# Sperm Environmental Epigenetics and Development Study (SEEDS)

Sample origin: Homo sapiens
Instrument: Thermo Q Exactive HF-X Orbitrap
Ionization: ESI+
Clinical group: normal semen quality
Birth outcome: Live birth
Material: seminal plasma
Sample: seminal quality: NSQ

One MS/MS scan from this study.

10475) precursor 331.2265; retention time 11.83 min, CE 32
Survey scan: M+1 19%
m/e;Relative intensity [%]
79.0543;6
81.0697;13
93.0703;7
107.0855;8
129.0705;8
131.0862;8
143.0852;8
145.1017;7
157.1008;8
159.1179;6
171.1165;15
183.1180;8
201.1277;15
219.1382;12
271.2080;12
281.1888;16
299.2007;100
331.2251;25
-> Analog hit: Butaprost | CCCC1(C(O)CC=CC2C(O)CC(=O)C2CCCCCCC(=O)OC)CCC1 | [M+H-2H2O]+ | delta -42.0470 | -C3H6. Ion formula C21H31O3+. The link is tentative.
Peaks:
  331.2251 precursor
  299.2007 C20H27O2+ (loss of CH4O)
  219.1382 C14H19O2+
  201.1277 C14H17O+
  183.1180 C14H15+
  171.1165 C13H15+
  159.1179 C12H15+
  157.1008 C12H13+
  145.1017 C11H13+
  143.0852 C11H11+
  131.0862 C10H11+
  129.0705 C10H9+
  107.0855 C8H11+
  93.0703 C7H9+
  81.0697 C6H9+
  79.0543 C6H7+
